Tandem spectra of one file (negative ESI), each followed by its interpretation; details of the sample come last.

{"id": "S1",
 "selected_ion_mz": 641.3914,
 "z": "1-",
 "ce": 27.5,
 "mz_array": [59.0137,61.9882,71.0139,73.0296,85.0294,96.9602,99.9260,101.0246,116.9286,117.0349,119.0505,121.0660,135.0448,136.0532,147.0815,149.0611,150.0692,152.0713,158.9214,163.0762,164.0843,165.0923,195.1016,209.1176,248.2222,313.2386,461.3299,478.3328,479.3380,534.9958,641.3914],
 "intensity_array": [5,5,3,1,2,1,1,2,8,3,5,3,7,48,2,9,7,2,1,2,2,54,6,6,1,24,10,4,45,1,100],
 "assignment": ["C2H3O2-","","C3H3O2-","","","","","C4H5O3-","","C8H5O-","C8H7O-","C8H9O-","C8H7O2-","C8H8O2-•","","C9H9O2-","C9H10O2-•","","","","","C10H13O2-","","","","C18H33O4-","","","C28H47O6-","","C34H57O11- (precursor)"]}
Ion C34H57O11-, likely [M-H]- of C34H58O11; structure open.

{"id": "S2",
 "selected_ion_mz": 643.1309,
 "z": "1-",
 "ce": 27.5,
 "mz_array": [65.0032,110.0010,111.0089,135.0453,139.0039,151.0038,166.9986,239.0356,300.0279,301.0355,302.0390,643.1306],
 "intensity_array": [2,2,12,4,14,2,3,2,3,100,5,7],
 "assignment": ["","","C5H3O3-","C8H7O2-","","","","","","C15H9O7-","","C30H27O16- (precursor)"]}
Ion C30H27O16-, likely [M-H]- of C30H28O16; structure open.

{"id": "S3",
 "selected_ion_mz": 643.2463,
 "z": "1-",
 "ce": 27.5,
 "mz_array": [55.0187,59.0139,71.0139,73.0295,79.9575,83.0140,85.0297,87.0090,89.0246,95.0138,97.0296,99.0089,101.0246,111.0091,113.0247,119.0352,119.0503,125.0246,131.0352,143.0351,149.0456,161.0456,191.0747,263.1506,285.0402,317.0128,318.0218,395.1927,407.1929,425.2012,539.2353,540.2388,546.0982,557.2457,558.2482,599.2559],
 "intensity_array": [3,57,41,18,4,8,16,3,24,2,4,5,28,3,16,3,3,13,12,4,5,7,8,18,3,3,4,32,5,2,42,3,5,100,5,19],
 "assignment": ["","C2H3O2-","C3H3O2-","C3H5O2-","","C4H3O2-","C4H5O2-","","C3H5O3-","","C5H5O2-","C4H3O3-","C4H5O3-","","C5H5O3-","","","C6H5O3-","C5H7O4-","C6H7O4-","C5H9O5-","C6H9O5-","","C12H23O6-","","","","C17H31O10-","C18H31O10-","","C23H39O14-","","","C23H41O15- (loss of C3H2O3)","","C25H43O16- (loss of CO2)"]}
Ion formula probably C26H43O18-.

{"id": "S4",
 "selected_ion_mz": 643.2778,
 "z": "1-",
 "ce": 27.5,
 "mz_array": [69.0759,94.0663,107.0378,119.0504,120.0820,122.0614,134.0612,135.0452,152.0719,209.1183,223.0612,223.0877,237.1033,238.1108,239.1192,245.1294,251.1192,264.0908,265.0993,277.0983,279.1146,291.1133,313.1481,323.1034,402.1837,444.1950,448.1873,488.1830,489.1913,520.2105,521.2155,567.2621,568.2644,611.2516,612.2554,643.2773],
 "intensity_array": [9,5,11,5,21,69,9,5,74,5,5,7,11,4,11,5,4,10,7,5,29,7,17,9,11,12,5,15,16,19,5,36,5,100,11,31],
 "assignment": ["","C6H8N-","C6H5NO-•","C8H7O-","C8H10N-","C7H8NO-","C8H8NO-","C8H7O2-","C8H10NO2-","C12H17O3-","C11H11O5-","C14H11N2O-","C15H13N2O-","","C15H15N2O-","C14H17N2O2-","C16H15N2O-","","C16H13N2O2-","C17H13N2O2-","C17H15N2O2-","C18H15N2O2-","C22H19NO-•","C18H15N2O4-","C24H24N3O3-","","C25H26N3O5-","C27H26N3O6-","","C28H30N3O7-","","C33H35N4O5- (loss of C2H4O3)","","C34H35N4O7- (loss of CH4O)","","C35H39N4O8- (precursor)"]}
Ion C35H39N4O8-, likely [M-H]- of C35H40N4O8; structure open. Class: Tetrapyrroles and derivatives.
Structure candidates for C35H40N4O8 [M-H]-, most likely first: C=CC1=C(C)C(Cc2[nH]c(C3c4[nH]c(Cc5[nH]c(C=O)c(C)c5CCO)c(C)c4C(=O)C3C(=O)OC)c(CCC(=O)O)c2C)NC1=O: 0.29; none of these: 0.71

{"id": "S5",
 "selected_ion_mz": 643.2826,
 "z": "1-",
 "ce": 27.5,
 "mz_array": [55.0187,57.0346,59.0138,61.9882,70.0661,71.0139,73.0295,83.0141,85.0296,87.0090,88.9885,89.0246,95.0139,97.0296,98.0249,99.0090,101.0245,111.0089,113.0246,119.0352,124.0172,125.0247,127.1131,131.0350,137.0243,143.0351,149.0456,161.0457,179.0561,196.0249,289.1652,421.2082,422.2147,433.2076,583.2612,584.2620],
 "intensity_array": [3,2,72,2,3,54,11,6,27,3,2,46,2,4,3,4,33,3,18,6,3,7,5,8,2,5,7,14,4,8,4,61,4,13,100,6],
 "assignment": ["","","C2H3O2-","","","C3H3O2-","C3H5O2-","C4H3O2-","C4H5O2-","","","C3H5O3-","","","","","C4H5O3-","","C5H5O3-","C4H7O4-","","C6H5O3-","C8H15O-","C5H7O4-","","C6H7O4-","C5H9O5-","C6H9O5-","C6H11O6-","","C14H25O6-","C19H33O10-","","C20H33O10-","C25H43O15- (loss of C2H4O2)",""]}
Composition C27H47O17-; not identified further.

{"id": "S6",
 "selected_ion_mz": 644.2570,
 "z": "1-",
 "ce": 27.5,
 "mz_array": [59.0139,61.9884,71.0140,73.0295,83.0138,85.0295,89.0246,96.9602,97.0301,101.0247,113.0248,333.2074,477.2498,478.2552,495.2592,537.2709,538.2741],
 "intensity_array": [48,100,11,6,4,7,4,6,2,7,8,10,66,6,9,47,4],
 "assignment": ["C2H3O2-","","C3H3O2-","C3H5O2-","","C4H5O2-","C3H5O3-","","","C4H5O3-","C5H5O3-","C20H29O4-","C26H37O8-","","C26H39O9-","C28H41O10-",""]}
Precursor ion composition C29H42NO15-; no structure assigned.

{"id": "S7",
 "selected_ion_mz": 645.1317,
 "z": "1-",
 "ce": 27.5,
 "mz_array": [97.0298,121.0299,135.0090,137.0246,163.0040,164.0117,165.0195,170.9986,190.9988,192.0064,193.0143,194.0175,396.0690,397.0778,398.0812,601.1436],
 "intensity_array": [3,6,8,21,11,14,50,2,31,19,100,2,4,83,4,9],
 "assignment": ["","C7H5O2-","","C7H5O3-","","","C8H5O4-","","","","C9H5O5-","","","C17H17O11-","","C25H29O17- (loss of CO2)"]}
Level 4: C26H30O19 | [M-H]-.

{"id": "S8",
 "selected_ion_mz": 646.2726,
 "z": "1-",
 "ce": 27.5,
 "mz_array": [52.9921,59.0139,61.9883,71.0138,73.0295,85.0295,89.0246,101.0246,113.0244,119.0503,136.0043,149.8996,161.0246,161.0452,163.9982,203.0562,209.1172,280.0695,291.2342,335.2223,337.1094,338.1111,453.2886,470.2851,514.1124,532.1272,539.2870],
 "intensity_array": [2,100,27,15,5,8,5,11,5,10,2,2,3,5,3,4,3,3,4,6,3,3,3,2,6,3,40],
 "assignment": ["","C2H3O2-","","C3H3O2-","C3H5O2-","C4H5O2-","C3H5O3-","C4H5O3-","C5H5O3-","C8H7O-","","","","C6H9O5-","","","","","C19H31O2-","C20H31O4-","","","","","","","C28H43O10-"]}
Level 4: C29H44NO15-.

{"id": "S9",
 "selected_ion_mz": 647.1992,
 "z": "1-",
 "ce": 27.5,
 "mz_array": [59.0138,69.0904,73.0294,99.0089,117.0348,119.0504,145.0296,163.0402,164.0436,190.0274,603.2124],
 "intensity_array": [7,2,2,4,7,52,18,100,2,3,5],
 "assignment": ["C2H3O2-","","C3H5O2-","","C8H5O-","C8H7O-","","C9H7O3-","","",""]}
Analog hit: a known compound | CC1OC(OCC2OC(OC(=O)C=Cc3ccccc3)C(O)C(O)C2O)C(OC(=O)C=Cc2ccccc2)C(O)C1O | [M+HCOO]- | delta +15.9949 | +O. That gives C30H34O13 ([M+HCOO]-). The scaffold is a hypothesis.

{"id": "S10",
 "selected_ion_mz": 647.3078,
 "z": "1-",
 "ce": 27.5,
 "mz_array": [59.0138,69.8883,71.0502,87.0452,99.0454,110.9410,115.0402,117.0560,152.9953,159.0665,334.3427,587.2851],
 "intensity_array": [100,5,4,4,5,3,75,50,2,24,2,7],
 "assignment": ["C2H3O2-","","C4H7O-","","C5H7O2-","","C5H7O3-","C5H9O3-","","C7H11O4-","","C32H43O10- (loss of C2H4O2)"]}
Composition C34H47O12-; not identified further.
Structure candidates for C32H44O10 [M+CH3COO]-, most likely first: CC(=O)OC(C(=O)OC1C(OC(=O)C(=O)C(C)C)C(C)(O)C(C)(C=CC2=CC(=O)OC2)C2CCC=C(C)C12C)C(C)C: 0.10; none of these: 0.90

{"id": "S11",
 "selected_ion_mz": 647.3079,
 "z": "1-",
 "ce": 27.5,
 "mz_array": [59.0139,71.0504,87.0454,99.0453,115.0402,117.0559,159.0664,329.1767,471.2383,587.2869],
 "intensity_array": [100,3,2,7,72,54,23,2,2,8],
 "assignment": ["C2H3O2-","","","C5H7O2-","C5H7O3-","C5H9O3-","C7H11O4-","","","C32H43O10- (loss of C2H4O2)"]}
Composition C34H47O12-; not identified further.
Structure candidates for C32H44O10 [M+CH3COO]-, most likely first: CC(=O)OC(C(=O)OC1C(OC(=O)C(=O)C(C)C)C(C)(O)C(C)(C=CC2=CC(=O)OC2)C2CCC=C(C)C12C)C(C)C: 0.10; none of these: 0.90

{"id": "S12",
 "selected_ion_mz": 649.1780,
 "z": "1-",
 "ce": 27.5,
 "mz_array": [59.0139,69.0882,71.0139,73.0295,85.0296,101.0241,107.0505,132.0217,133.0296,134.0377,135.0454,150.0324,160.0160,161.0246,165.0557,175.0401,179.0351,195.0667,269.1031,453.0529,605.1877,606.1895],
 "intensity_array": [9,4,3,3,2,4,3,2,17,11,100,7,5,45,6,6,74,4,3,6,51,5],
 "assignment": ["C2H3O2-","","","","","","","","C8H5O2-","C8H6O2-•","C8H7O2-","","","C9H5O3-","C9H9O3-","C10H7O3-","C9H7O4-","","","C15H17O16-","C29H33O14- (loss of CO2)",""]}
Ion C30H33O16-, likely [M-H]- of C30H34O16; structure open. Class: Cinnamic acids and derivatives.

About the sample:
Species named by the depositors: Scutellaria barbata
Mass spectrometer: Q Exactive
Study: Reference metabolome of Scutellaria barbata, several tissues, redundant spectra removed
